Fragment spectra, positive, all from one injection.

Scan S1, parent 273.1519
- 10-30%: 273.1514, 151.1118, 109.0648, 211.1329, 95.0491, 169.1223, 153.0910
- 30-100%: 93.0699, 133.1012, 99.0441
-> Ion formula probably C14H25O3S+. Eluted at 0.6 min.
Peak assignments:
273.1514: C14H25O3S+ (precursor)
211.1329: C12H19O3+ (loss of C2H6S)
169.1223: C10H17O2+
151.1118: C10H15O+
109.0648: C7H9O+
99.0441: C5H7O2+
95.0491: C6H7O+
93.0699: C7H9+

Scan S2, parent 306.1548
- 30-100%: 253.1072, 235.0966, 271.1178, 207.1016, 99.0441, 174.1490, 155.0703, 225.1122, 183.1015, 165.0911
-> Ion formula C13H24NO7+; adduct and structure open. Eluted at 0.7 min.
Peak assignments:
271.1178: C13H19O6+ (loss of H2O + NH3)
253.1072: C13H17O5+ (loss of 2 H2O + NH3)
235.0966: C13H15O4+ (loss of H9NO3)
225.1122: C12H17O4+ (loss of CH7NO3)
207.1016: C12H15O3+ (loss of CH9NO4)
183.1015: C10H15O3+
174.1490: C9H20NO2+
155.0703: C8H11O3+
99.0441: C5H7O2+

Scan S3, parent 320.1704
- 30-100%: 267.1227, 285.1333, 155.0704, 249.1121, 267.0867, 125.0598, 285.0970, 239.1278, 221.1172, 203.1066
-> Ion formula C14H26NO7+; adduct and structure open. Eluted at 0.7 min.
Peak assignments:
285.1333: C14H21O6+ (loss of H2O + NH3)
267.1227: C14H19O5+ (loss of 2 H2O + NH3)
249.1121: C14H17O4+ (loss of H9NO3)
239.1278: C13H19O4+ (loss of CH7NO3)
221.1172: C13H17O3+ (loss of CH9NO4)
203.1066: C13H15O2+
155.0704: C8H11O3+

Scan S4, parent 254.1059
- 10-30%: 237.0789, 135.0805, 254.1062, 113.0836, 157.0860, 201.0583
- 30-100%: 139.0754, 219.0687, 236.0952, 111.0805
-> Ion formula C9H20NO5S+; adduct and structure open. Eluted at 0.8 min.
Peak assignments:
254.1062: C9H20NO5S+ (precursor)
237.0789: C9H17O5S+ (loss of NH3)
236.0952: C9H18NO4S+ (loss of H2O)
219.0687: C9H15O4S+ (loss of H2O + NH3)
201.0583: C9H13O3S+ (loss of 2 H2O + NH3)
157.0860: C8H13O3+ (loss of CH7NO2S)
111.0805: C7H11O+

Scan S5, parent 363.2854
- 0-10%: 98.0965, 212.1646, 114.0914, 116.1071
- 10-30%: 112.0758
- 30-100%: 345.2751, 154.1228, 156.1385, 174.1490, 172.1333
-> C18H39N2O5+; most likely C18H38N2O5 as [M+H]+. No structure assigned. Eluted at 0.9 min.
Peak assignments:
345.2751: C18H37N2O4+ (loss of H2O)
174.1490: C9H20NO2+
172.1333: C9H18NO2+
156.1385: C9H18NO+
154.1228: C9H16NO+
116.1071: C6H14NO+
114.0914: C6H12NO+
112.0758: C6H10NO+
98.0965: C6H12N+

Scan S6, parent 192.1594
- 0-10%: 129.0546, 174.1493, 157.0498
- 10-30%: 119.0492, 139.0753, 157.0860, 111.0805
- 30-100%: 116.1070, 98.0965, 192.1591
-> C9H22NO3+; most likely C9H21NO3 as [M+H]+. No structure assigned. Eluted at 1.0 min.
Peak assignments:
192.1591: C9H22NO3+ (precursor)
174.1493: C9H20NO2+ (loss of H2O)
116.1070: C6H14NO+ (loss of C3H8O2)
111.0805: C7H11O+ (loss of C2H11NO2)
98.0965: C6H12N+ (loss of C3H10O3)

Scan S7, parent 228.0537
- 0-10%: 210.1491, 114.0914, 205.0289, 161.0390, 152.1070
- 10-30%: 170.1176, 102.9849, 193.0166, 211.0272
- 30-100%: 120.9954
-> C6H14NO6S+; most likely C6H10O6S as [M+NH4]+. No structure assigned. Eluted at 1.1 min.
Peak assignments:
211.0272: C6H11O6S+ (loss of NH3)
193.0166: C6H9O5S+ (loss of H2O + NH3)
120.9954: C3H5O3S+
102.9849: C3H3O2S+

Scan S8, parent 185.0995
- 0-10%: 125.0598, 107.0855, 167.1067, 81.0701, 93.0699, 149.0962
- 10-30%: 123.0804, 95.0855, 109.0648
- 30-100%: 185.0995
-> Ion formula C10H17OS+; adduct and structure open. Eluted at 1.1 min.
Peak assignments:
185.0995: C10H17OS+ (precursor)
109.0648: C7H9O+ (loss of C3H8S)
107.0855: C8H11+ (loss of C2H6OS)
95.0855: C7H11+ (loss of C3H6OS)
93.0699: C7H9+ (loss of C3H8OS)
81.0701: C6H9+

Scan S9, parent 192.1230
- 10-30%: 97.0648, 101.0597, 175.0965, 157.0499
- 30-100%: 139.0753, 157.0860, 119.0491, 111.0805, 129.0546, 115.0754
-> Ion formula C8H18NO4+; adduct and structure open. Eluted at 1.1 min.
Peak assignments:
175.0965: C8H15O4+ (loss of NH3)
157.0860: C8H13O3+ (loss of H2O + NH3)
129.0546: C6H9O3+ (loss of C2H9NO)
115.0754: C6H11O2+ (loss of C2H7NO2)
111.0805: C7H11O+ (loss of CH7NO3)
101.0597: C5H9O2+ (loss of C3H9NO2)
97.0648: C6H9O+ (loss of C2H9NO3)

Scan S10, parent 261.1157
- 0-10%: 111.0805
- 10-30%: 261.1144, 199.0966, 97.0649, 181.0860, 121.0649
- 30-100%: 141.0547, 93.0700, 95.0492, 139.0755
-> Level 4: C12H21O4S+. Eluted at 1.2 min.
Peak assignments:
261.1144: C12H21O4S+ (precursor)
199.0966: C10H15O4+ (loss of C2H6S)
181.0860: C10H13O3+ (loss of C2H8OS)
141.0547: C7H9O3+
111.0805: C7H11O+
97.0649: C6H9O+
95.0492: C6H7O+
93.0700: C7H9+

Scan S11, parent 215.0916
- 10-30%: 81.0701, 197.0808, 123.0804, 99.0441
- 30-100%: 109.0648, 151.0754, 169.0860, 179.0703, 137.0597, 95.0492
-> Ion formula C10H15O5+; adduct and structure open. Eluted at 1.3 min.
Peak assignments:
197.0808: C10H13O4+ (loss of H2O)
179.0703: C10H11O3+ (loss of 2 H2O)
169.0860: C9H13O3+ (loss of CH2O2)
151.0754: C9H11O2+ (loss of CH2O2 + H2O)
137.0597: C8H9O2+ (loss of C2H6O3)
109.0648: C7H9O+
99.0441: C5H7O2+
95.0492: C6H7O+
81.0701: C6H9+

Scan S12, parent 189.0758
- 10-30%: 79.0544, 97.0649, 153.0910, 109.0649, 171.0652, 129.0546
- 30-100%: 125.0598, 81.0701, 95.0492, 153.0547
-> C8H13O5+; most likely C8H12O5 as [M+H]+. No structure assigned. Eluted at 1.4 min.
Peak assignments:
171.0652: C8H11O4+ (loss of H2O)
153.0547: C8H9O3+ (loss of 2 H2O)
129.0546: C6H9O3+ (loss of C2H4O2)
109.0649: C7H9O+ (loss of CH4O4)
97.0649: C6H9O+ (loss of C2H4O4)
95.0492: C6H7O+ (loss of C2H6O4)
81.0701: C6H9+
79.0544: C6H7+

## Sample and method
Source given for the study: environmental samples
MS platform: Q Exactive
Preparation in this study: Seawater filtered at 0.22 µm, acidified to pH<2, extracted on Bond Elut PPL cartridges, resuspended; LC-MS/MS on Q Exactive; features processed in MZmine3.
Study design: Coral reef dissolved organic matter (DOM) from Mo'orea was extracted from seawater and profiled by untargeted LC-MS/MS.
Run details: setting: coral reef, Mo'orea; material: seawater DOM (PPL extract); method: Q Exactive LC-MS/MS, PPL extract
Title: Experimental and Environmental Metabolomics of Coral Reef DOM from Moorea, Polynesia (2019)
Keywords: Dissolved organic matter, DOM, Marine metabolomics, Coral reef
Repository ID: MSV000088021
